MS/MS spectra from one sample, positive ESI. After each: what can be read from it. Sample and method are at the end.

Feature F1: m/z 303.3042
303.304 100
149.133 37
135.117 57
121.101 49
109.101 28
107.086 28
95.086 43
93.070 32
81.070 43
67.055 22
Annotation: The ion is C22H39+. May be an in-source fragment. Confidence 0.98. tR 9.1 min.
Peak assignments: 67.055: C5H7+; 81.070: C6H9+; 93.070: C7H9+; 95.086: C7H11+; 107.086: C8H11+ loss of C14H28; 109.101: C8H13+ loss of C14H26; 121.101: C9H13+ loss of C13H26; 135.117: C10H15+ loss of C12H24; 149.133: C11H17+ loss of C11H22; 303.304: precursor

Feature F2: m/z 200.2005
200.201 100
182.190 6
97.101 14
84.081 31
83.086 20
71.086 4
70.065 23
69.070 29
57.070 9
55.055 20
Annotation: Likely formula C12H25NO ([M+H]+, ion C12H26NO+). Confidence 0.87. tR 7.1 min.
Peak assignments: 55.055: C4H7+ loss of C8H19NO; 57.070: C4H9+ loss of C8H17NO; 69.070: C5H9+ loss of C7H17NO; 70.065: C4H8N+ loss of C8H18O; 71.086: C5H11+ loss of C7H15NO; 83.086: C6H11+ loss of C6H15NO; 84.081: C5H10N+ loss of C7H16O; 97.101: C7H13+ loss of C5H13NO; 182.190: C12H24N+ loss of H2O; 200.201: precursor

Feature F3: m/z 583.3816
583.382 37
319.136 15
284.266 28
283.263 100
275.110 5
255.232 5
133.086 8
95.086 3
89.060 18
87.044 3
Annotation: Likely formula C30H56O9 ([M+Na]+, ion C30H56NaO9+). Confidence 0.95. tR 8.3 min.
Ranked candidates for C30H56O9 [M+Na]+: CCCCCCCCC=CCCCCCCCC(=O)OCCOCCOCCOCCOCCOCC(=O)O (in silico) (0.21); something else (0.79)
Peak assignments: 89.060: C4H9O2+; 255.232: C16H31O2+; 275.110: C10H20NaO7+; 283.263: C18H35O2+; 319.136: C12H24NaO8+; 583.382: precursor

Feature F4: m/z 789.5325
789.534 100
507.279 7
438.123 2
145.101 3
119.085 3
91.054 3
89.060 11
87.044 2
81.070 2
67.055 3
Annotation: Likely formula C40H78O13 ([M+Na]+, ion C40H78NaO13+). Another ion of the same compound would help confirm this. Confidence 0.91. tR 8.2 min.
Peak assignments: 67.055: C5H7+; 81.070: C6H9+; 87.044: C4H7O2+; 89.060: C4H9O2+; 91.054: C7H7+; 119.085: C9H11+; 145.101: C11H13+; 789.534: precursor

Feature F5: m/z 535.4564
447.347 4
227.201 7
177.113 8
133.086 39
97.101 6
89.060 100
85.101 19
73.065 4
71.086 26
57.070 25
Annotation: Likely formula C30H62O7 ([M+H]+, ion C30H63O7+). Confidence 0.99. tR 9.2 min.
Ranked candidates for C30H62O7 [M+H]+: CCCCCCCCCCCCCCCCCCOCCOCCOCCOCCOCCOCCO (0.50); something else (0.50)
Peak assignments: 57.070: C4H9+; 71.086: C5H11+; 73.065: C4H9O+; 85.101: C6H13+; 97.101: C7H13+; 227.201: C14H27O2+

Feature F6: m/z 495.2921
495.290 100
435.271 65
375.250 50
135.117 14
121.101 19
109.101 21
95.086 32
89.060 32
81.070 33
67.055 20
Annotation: Likely formula C25H44O8 ([M+Na]+, ion C25H44NaO8+). Confidence 0.95. tR 7.2 min.
Peak assignments: 67.055: C5H7+; 81.070: C6H9+; 89.060: C4H9O2+; 95.086: C7H11+; 109.101: C8H13+; 121.101: C9H13+; 135.117: C10H15+; 375.250: C21H36NaO4+ loss of C4H8O4; 435.271: C23H40NaO6+ loss of C2H4O2; 495.290: precursor

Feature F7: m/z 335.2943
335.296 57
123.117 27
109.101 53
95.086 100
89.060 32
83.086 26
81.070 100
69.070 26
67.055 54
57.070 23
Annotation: The ion is C22H39O2+. Confidence 1.00. tR 7.6 min.
Peak assignments: 57.070: C4H9+; 67.055: C5H7+; 69.070: C5H9+; 81.070: C6H9+; 83.086: C6H11+; 95.086: C7H11+; 109.101: C8H13+; 123.117: C9H15+; 335.296: precursor

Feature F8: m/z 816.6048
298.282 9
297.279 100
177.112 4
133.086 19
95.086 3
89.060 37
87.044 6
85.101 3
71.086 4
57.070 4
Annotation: Likely formula C41H82O14 ([M+NH4]+, ion C41H86NO14+). Confidence 0.91. tR 8.4 min.
Ranked candidates for C41H82O14 [M+NH4]+: CCCCCCCCCCCCCCCCC(=O)OCCOCCOCCOCCOCCOCCOCCOCCOCCOCCOCCOCCO (in silico) (0.19); something else (0.81)
Peak assignments: 57.070: C4H9+; 71.086: C5H11+; 87.044: C4H7O2+; 89.060: C4H9O2+; 297.279: C19H37O2+

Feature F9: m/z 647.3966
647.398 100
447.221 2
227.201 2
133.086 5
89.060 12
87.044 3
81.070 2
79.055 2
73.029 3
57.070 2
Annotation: Likely formula C31H60O12 ([M+Na]+, ion C31H60NaO12+). Likely class: Carboxylic acids and derivatives. Another ion of the same compound would help confirm this. Confidence 0.93. tR 7.2 min.
Peak assignments: 57.070: C4H9+; 73.029: C3H5O2+; 79.055: C6H7+; 81.070: C6H9+; 87.044: C4H7O2+; 89.060: C4H9O2+; 227.201: C14H27O2+; 447.221: C19H36NaO10+; 647.398: precursor

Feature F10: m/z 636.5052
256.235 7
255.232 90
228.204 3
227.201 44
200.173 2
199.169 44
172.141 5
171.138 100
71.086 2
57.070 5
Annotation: Likely formula C34H66O9 ([M+NH4]+, ion C34H70NO9+). Confidence 0.98. tR 9.4 min.
Ranked candidates for C34H66O9 [M+NH4]+: CCCCCCCCCCCCCC(=O)OCCOCCOCCOCCOCCOCCOC(=O)CCCCCCC (in silico) (0.20); CCCCCCCCCCCC(=O)OCCOCCOCCOCCOCCOCCOC(=O)CCCCCCCCC (0.03); something else (0.77)
Peak assignments: 57.070: C4H9+; 171.138: C10H19O2+; 199.169: C12H23O2+; 227.201: C14H27O2+; 255.232: C16H31O2+

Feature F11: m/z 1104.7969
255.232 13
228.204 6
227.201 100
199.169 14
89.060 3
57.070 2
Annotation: Not annotated. tR 9.4 min.

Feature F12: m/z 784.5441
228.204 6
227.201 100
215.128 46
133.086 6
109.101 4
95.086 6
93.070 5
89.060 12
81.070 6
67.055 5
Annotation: Likely formula C39H74O14 ([M+NH4]+, ion C39H78NO14+). Confidence 0.93. tR 7.5 min.
Peak assignments: 67.055: C5H7+; 81.070: C6H9+; 89.060: C4H9O2+; 93.070: C7H9+; 95.086: C7H11+; 109.101: C8H13+; 215.128: C11H19O4+; 227.201: C14H27O2+

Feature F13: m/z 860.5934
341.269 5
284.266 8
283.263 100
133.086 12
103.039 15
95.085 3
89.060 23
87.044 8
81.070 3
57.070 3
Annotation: Likely formula C42H82O16 ([M+NH4]+, ion C42H86NO16+). Confidence 0.97. tR 8.1 min.
Ranked candidates for C42H82O16 [M+NH4]+: CCCCCCCCCCCCCCCC(=O)OCCOCCOCCOCCOCCOCCOCCOCCOCCOCCOCCOCCOCC(=O)O (0.30); something else (0.70)
Peak assignments: 87.044: C4H7O2+; 89.060: C4H9O2+; 103.039: C4H7O3+; 283.263: C18H35O2+; 341.269: C20H37O4+

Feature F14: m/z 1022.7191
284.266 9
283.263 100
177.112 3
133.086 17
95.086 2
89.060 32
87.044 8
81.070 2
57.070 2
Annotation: Likely formula C50H100O19 ([M+NH4]+, ion C50H104NO19+). Confidence 0.90. tR 7.9 min.
Ranked candidates for C50H100O19 [M+NH4]+: CCCCCCCCCCCCCCCC(=O)OCCOCCOCCOCCOCCOCCOCCOCCOCCOCCOCCOCCOCCOCCOCCOCCOCCO (in silico) (0.18); something else (0.82)
Peak assignments: 87.044: C4H7O2+; 89.060: C4H9O2+; 283.263: C18H35O2+

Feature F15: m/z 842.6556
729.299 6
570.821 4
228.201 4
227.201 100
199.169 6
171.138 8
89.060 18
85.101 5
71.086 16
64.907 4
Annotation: Likely formula C44H88O13 ([M+NH4]+, ion C44H92NO13+). Confidence 0.94. tR 9.5 min.
Ranked candidates for C44H88O13 [M+NH4]+: CCCCCCCCCCCC(=O)OCCOCCOCCOCCOCCOCCOCCOCCOCCOCCOCCOCCCCCCCCCC (0.50); something else (0.50)
Peak assignments: 71.086: C5H11+; 85.101: C6H13+; 171.138: C10H19O2+; 199.169: C12H23O2+; 227.201: C14H27O2+

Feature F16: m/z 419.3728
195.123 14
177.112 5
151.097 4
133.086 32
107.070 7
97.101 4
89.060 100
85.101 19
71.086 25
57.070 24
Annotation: Likely formula C24H50O5 ([M+H]+, ion C24H51O5+). Confidence 0.98. tR 8.7 min.
Ranked candidates for C24H50O5 [M+H]+: 2-[2-[2-(2-hexadecoxyethoxy)ethoxy]ethoxy]ethanol, CCCCCCCCCCCCCCCCOCCOCCOCCOCCO (0.49); something else (0.51)
Peak assignments: 57.070: C4H9+; 71.086: C5H11+; 85.101: C6H13+; 97.101: C7H13+; 107.070: C4H11O3+; 151.097: C6H15O4+; 195.123: C8H19O5+

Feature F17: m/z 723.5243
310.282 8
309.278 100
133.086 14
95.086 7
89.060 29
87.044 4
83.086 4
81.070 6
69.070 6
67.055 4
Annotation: The ion is C38H75O12+. Likely class: Fatty Acyls. Confidence 0.97. tR 8.3 min.
Peak assignments: 69.070: C5H9+; 81.070: C6H9+; 83.086: C6H11+; 89.060: C4H9O2+; 95.086: C7H11+; 309.278: C20H37O2+

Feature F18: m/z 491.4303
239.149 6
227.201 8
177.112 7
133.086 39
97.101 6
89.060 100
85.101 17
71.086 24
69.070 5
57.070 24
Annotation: Likely formula C28H58O6 ([M+H]+, ion C28H59O6+). Likely class: Organooxygen compounds. Confidence 0.98. tR 9.3 min.
Ranked candidates for C28H58O6 [M+H]+: 2-[2-[2-[2-(2-octadecoxyethoxy)ethoxy]ethoxy]ethoxy]ethanol, CCCCCCCCCCCCCCCCCCOCCOCCOCCOCCOCCO (0.30); CCCCCCC(C)CCCCCCCCCCOCCOCCOCCOCCOCCO (in silico) (0.03); something else (0.67)
Peak assignments: 57.070: C4H9+; 69.070: C5H9+; 71.086: C5H11+; 85.101: C6H13+; 97.101: C7H13+; 227.201: C14H27O2+; 239.149: C10H23O6+

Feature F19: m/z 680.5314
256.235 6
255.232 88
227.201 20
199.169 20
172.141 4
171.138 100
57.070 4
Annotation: Likely formula C36H70O10 ([M+NH4]+, ion C36H74NO10+). Confidence 0.98. tR 9.3 min.
Ranked candidates for C36H70O10 [M+NH4]+: CCCCCCCCCCCCCC(=O)OCCOCCOCCOCCOCCOCCOCCOC(=O)CCCCCCC (in silico) (0.20); something else (0.80)
Peak assignments: 57.070: C4H9+; 171.138: C10H19O2+; 199.169: C12H23O2+; 227.201: C14H27O2+; 255.232: C16H31O2+

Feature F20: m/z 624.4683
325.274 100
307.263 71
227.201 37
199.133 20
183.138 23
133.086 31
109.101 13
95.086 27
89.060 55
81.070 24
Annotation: Likely formula C32H62O10 ([M+NH4]+, ion C32H66NO10+). Confidence 0.93. tR 7.3 min.
Ranked candidates for C32H62O10 [M+NH4]+: CCCCCCC(O)CC=CCCCCCCCC(=O)OCCOCCOCCOCCOCCOCCOCCO (in silico) (0.10); something else (0.90)
Peak assignments: 81.070: C6H9+; 89.060: C4H9O2+; 95.086: C7H11+; 109.101: C8H13+; 183.138: C11H19O2+; 199.133: C11H19O3+; 227.201: C14H27O2+; 307.263: C20H35O2+; 325.274: C20H37O3+

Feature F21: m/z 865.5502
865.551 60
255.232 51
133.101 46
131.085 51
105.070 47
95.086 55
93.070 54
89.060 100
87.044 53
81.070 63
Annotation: Likely formula C42H82O16 ([M+Na]+, ion C42H82NaO16+). Another ion of the same compound would help confirm this. Confidence 0.90. tR 8.0 min.
Peak assignments: 81.070: C6H9+; 87.044: C4H7O2+; 89.060: C4H9O2+; 93.070: C7H9+; 95.086: C7H11+; 105.070: C8H9+; 255.232: C16H31O2+; 865.551: precursor

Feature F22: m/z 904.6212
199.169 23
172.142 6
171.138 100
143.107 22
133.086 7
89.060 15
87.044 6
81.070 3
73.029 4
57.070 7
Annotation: Likely formula C44H86O17 ([M+NH4]+, ion C44H90NO17+). Confidence 0.93. tR 7.5 min.
Peak assignments: 57.070: C4H9+; 87.044: C4H7O2+; 89.060: C4H9O2+; 143.107: C8H15O2+; 171.138: C10H19O2+; 199.169: C12H23O2+

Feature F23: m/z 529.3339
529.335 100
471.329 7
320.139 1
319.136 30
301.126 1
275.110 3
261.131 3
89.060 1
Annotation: Likely formula C26H50O9 ([M+Na]+, ion C26H50NaO9+). Confidence 0.99. tR 7.5 min.
Ranked candidates for C26H50O9 [M+Na]+: CCCCCCCCCCCCCC(=O)OCCOCCOCCOCCOCCOCC(=O)O (in silico) (0.21); something else (0.79)
Peak assignments: 261.131: C10H22NaO6+; 275.110: C10H20NaO7+; 319.136: C12H24NaO8+; 471.329: C24H48NaO7+ loss of C2H2O2; 529.335: precursor

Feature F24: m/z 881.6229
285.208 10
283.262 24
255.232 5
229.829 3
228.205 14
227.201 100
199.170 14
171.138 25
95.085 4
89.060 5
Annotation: No annotation. tR 9.5 min.

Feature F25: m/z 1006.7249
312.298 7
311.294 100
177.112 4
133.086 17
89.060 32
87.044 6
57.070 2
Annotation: Likely formula C50H100O18 ([M+NH4]+, ion C50H104NO18+). Confidence 0.93. tR 8.6 min.
Ranked candidates for C50H100O18 [M+NH4]+: CCCCCCCCCCCCCCCCCC(=O)OCCOCCOCCOCCOCCOCCOCCOCCOCCOCCOCCOCCOCCOCCOCCOCCO (in silico) (0.21); something else (0.79)
Peak assignments: 87.044: C4H7O2+; 89.060: C4H9O2+; 311.294: C20H39O2+

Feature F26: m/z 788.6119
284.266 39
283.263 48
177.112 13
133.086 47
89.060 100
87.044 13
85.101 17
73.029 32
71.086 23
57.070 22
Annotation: Likely formula C40H82O13 ([M+NH4]+, ion C40H86NO13+). Likely class: Organooxygen compounds. Confidence 0.97. tR 8.5 min.
Ranked candidates for C40H82O13 [M+NH4]+: CCCCCCCCCCCCCCCCOCCOCCOCCOCCOCCOCCOCCOCCOCCOCCOCCOCCO (0.30); something else (0.70)
Peak assignments: 57.070: C4H9+; 71.086: C5H11+; 73.029: C3H5O2+; 85.101: C6H13+; 87.044: C4H7O2+; 89.060: C4H9O2+; 283.263: C18H35O2+

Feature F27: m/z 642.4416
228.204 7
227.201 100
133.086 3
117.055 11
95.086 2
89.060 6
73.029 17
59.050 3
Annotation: Likely formula C31H60O12 ([M+NH4]+, ion C31H64NO12+). Confidence 0.99. tR 7.2 min.
Ranked candidates for C31H60O12 [M+NH4]+: CCCCCCCCCCCC(=O)OCCOCCOCCOCCOCCOCCOCCOCCOCCC(=O)O (0.49); CCCCCCCCCCCC(=O)OCCOCCOCCOCCOCCOCCOCCOCCOCC(=O)OC (0.25); something else (0.26)
Peak assignments: 73.029: C3H5O2+; 89.060: C4H9O2+; 117.055: C5H9O3+; 227.201: C14H27O2+

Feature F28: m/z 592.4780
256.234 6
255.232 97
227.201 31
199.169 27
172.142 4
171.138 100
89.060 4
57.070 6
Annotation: Likely formula C32H62O8 ([M+NH4]+, ion C32H66NO8+). Confidence 0.95. tR 9.4 min.
Ranked candidates for C32H62O8 [M+NH4]+: CCCCCCCCCCCCCC(=O)OCCOCCOCCOCCOCCOC(=O)CCCCCCC (in silico) (0.20); CCCCCCCCCCCC(=O)OCCOCCOCCOCCOCCOC(=O)CCCCCCCCC (0.04); something else (0.76)
Peak assignments: 57.070: C4H9+; 171.138: C10H19O2+; 199.169: C12H23O2+; 227.201: C14H27O2+; 255.232: C16H31O2+

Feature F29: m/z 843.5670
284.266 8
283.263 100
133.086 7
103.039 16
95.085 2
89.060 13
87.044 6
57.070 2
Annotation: The ion is C42H83O16+. Another ion of the same compound would help confirm this. Confidence 0.90. tR 8.0 min.
Peak assignments: 87.044: C4H7O2+; 89.060: C4H9O2+; 103.039: C4H7O3+; 283.263: C18H35O2+

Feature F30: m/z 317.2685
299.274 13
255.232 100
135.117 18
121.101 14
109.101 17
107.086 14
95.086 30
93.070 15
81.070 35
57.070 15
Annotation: Likely formula C18H36O4 ([M+H]+, ion C18H37O4+). Confidence 0.97. tR 7.6 min.
Ranked candidates for C18H36O4 [M+H]+: 2-(2-hydroxyethoxy)ethyl tetradecanoate, CCCCCCCCCCCCCC(=O)OCCOCCO (0.26); something else (0.74)
Peak assignments: 57.070: C4H9+; 81.070: C6H9+; 93.070: C7H9+; 95.086: C7H11+; 107.086: C8H11+; 109.101: C8H13+; 121.101: C9H13+ loss of C9H24O4; 135.117: C10H15+ loss of C8H22O4; 255.232: C16H31O2+ loss of C2H6O2

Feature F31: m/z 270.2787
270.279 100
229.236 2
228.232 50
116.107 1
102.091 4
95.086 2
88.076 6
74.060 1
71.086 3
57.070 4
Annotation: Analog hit: 3-methylbutan-1-amine tetradecanoyl chloride | CCCCCCCCCCCCCC(=O)NCCC(C)C | [M+H]+ | delta -28.0313 | -C2H4. That gives C17H35NO ([M+H]+). Probably C2H4 fewer (chain two carbons shorter); the site is not known. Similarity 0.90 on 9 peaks. tR 7.7 min.
Peak assignments: 57.070: C4H9+; 71.086: C5H11+ loss of C12H25NO; 74.060: C3H8NO+ loss of C14H28; 88.076: C4H10NO+ loss of C13H26; 102.091: C5H12NO+ loss of C12H24; 116.107: C6H14NO+ loss of C11H22; 228.232: C14H30NO+ loss of C3H6; 270.279: precursor

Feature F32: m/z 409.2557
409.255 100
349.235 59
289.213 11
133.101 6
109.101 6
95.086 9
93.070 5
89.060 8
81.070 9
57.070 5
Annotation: Likely formula C21H38O6 ([M+Na]+, ion C21H38NaO6+). Confidence 0.96. tR 7.2 min.
Peak assignments: 57.070: C4H9+; 81.070: C6H9+; 93.070: C7H9+; 95.086: C7H11+; 109.101: C8H13+; 349.235: C19H34NaO4+ loss of C2H4O2; 409.255: precursor

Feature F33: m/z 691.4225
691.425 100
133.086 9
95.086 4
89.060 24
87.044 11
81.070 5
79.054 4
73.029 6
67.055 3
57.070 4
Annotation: Likely formula C33H64O13 ([M+Na]+, ion C33H64NaO13+). Another ion of the same compound would help confirm this. Confidence 0.90. tR 7.2 min.
Peak assignments: 57.070: C4H9+; 67.055: C5H7+; 73.029: C3H5O2+; 79.054: C6H7+; 81.070: C6H9+; 87.044: C4H7O2+; 89.060: C4H9O2+; 95.086: C7H11+; 691.425: precursor

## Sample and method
Organism or sample type: Homo sapiens
Mass spectrometer: Q Exactive
Extract: 90% methanol
Swab type: S1
Method: C18 RP-UHPLC Q Exactive positive
Material: feces
Title: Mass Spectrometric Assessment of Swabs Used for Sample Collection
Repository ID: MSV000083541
